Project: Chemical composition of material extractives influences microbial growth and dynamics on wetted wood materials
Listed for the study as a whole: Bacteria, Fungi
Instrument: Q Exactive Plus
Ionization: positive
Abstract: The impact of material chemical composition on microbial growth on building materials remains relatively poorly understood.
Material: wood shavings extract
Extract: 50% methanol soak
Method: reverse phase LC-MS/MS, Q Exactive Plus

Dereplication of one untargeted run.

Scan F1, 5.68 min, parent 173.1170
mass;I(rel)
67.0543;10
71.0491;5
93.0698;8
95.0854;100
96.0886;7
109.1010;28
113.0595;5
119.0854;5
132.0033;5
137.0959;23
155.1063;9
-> Level 3: related to the [M+H]+ ion of gabapentin, NCC1(CC(=O)O)CCCCC1, with +O -HN (+0.9840 Da). That gives C9H16O3 ([M+H]+). The scaffold is a hypothesis.

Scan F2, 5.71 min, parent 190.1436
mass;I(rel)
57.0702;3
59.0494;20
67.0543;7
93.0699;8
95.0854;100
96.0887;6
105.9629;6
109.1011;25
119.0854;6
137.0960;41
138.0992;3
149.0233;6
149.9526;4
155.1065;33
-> Likely formula C9H16O3 ([M+NH4]+, ion C9H20NO3+). Confidence 0.98.

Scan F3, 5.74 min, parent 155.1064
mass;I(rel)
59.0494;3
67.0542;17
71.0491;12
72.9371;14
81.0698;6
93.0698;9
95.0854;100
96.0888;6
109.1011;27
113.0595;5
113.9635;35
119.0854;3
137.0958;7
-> Ion formula C9H15O2+; adduct and structure open. Confidence 1.00. Possibly an in-source product of F2.

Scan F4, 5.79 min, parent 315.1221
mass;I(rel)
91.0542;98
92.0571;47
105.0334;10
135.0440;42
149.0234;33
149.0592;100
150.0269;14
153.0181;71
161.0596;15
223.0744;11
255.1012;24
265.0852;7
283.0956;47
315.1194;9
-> Likely formula C18H18O5 ([M+H]+, ion C18H19O5+). Confidence 0.92.

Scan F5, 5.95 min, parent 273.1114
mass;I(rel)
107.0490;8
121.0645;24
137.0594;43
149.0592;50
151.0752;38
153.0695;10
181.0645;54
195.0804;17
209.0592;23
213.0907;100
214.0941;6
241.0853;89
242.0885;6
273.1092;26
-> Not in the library, but it fragments like Rhapontigenin (COc1ccc(C=Cc2cc(O)cc(O)c2)cc1O) offset by +14.0157 = +CH2. Formula C16H16O4, [M+H]+. The scaffold is a hypothesis.

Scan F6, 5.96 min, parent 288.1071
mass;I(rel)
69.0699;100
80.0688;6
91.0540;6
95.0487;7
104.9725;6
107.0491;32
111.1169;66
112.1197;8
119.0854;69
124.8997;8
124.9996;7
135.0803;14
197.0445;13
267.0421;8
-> Best ion formula, uncertain: C12H18NO7+. Confidence 0.53.

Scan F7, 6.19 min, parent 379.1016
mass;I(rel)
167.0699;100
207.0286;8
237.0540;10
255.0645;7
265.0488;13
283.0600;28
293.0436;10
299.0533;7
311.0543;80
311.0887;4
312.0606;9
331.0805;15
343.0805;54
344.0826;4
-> Likely formula C18H18O9 ([M+H]+, ion C18H19O9+). Confidence 0.98.

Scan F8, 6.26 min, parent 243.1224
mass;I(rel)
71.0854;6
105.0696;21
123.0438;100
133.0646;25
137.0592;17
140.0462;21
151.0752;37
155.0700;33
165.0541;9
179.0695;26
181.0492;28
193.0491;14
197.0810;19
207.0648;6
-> Ion formula C12H19O5+; adduct and structure open. Confidence 0.90.

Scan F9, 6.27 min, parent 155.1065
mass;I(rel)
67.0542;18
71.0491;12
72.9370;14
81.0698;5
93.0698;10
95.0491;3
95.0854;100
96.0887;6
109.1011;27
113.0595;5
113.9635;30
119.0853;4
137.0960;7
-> Ion formula C9H15O2+; adduct and structure open. Confidence 1.00.

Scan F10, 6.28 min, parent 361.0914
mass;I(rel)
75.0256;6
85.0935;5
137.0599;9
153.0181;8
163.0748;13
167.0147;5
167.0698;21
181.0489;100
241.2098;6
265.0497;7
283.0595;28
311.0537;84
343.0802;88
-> Ion formula C18H17O8+; adduct and structure open. Confidence 1.00.

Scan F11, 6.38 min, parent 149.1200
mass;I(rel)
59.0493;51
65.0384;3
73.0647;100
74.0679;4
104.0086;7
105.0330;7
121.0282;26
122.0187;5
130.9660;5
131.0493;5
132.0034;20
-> Unknown.

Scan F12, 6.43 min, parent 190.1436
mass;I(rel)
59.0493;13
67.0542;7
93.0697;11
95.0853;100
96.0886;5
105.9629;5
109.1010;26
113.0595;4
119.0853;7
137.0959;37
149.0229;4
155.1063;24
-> Ion formula C9H20NO3+; adduct and structure open. Confidence 1.00.

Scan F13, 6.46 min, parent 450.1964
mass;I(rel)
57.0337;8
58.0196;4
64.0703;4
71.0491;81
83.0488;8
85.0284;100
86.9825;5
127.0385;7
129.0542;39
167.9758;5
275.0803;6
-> Likely formula C19H28O11 ([M+NH4]+, ion C19H32NO11+). Confidence 0.99.
Candidates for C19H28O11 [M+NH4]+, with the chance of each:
COc1ccc(OC2OC(CO)C(O)C(O)C2OC2OC(C)C(O)C(O)C2O)cc1, p=0.07
COc1ccc(OC2OC(COC3OC(C)C(O)C(O)C3O)C(O)C(O)C2O)cc1 (in silico), p=0.04
not listed, p=0.89

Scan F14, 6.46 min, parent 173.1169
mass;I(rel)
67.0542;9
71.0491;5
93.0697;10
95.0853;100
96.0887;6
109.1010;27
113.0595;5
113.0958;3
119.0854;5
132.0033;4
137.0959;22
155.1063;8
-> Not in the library, but it fragments like gabapentin (NCC1(CC(=O)O)CCCCC1) offset by +0.9840 = +O -HN. So [M+H]+ of C9H16O3. The formula is firmer than the structure.

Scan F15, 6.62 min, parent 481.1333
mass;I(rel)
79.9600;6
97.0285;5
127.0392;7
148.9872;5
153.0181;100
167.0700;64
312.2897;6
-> Likely formula C22H24O12 ([M+H]+, ion C22H25O12+). Confidence 0.95.

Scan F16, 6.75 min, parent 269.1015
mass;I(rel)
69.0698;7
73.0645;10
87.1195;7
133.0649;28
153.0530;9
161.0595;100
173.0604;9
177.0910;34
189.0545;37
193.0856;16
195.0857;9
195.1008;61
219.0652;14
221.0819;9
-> Likely formula C13H16O6 ([M+H]+, ion C13H17O6+). Confidence 0.93.

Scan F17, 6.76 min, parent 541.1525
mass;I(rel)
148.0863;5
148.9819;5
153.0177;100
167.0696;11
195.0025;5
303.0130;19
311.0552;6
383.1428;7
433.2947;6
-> Unassigned.

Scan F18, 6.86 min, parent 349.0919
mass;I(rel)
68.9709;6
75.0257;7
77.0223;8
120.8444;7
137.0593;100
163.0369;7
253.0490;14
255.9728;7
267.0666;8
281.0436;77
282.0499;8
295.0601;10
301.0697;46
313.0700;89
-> Likely formula C17H16O8 ([M+H]+, ion C17H17O8+). Confidence 0.98.

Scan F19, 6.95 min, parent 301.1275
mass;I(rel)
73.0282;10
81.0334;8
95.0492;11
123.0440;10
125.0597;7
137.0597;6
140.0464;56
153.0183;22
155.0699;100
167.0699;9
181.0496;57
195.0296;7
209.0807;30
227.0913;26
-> Likely formula C14H20O7 ([M+H]+, ion C14H21O7+). Confidence 0.94.
Candidates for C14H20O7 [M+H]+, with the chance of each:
COc1cc(C(=O)CCO)cc(OC)c1OC(CO)CO (in silico), p=0.08
COc1cc(C(=O)CCOCC(O)CO)cc(OC)c1O (in silico), p=0.06
not listed, p=0.86

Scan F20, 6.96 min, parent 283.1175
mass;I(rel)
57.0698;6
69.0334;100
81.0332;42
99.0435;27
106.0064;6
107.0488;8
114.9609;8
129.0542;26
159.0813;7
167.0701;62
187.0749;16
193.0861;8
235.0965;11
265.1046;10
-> Likely formula C14H18O6 ([M+H]+, ion C14H19O6+). Confidence 0.88.
Candidates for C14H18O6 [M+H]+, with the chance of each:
COc1cc(C2OCC3C(O)OCC23)cc(OC)c1O, p=0.43
not listed, p=0.57
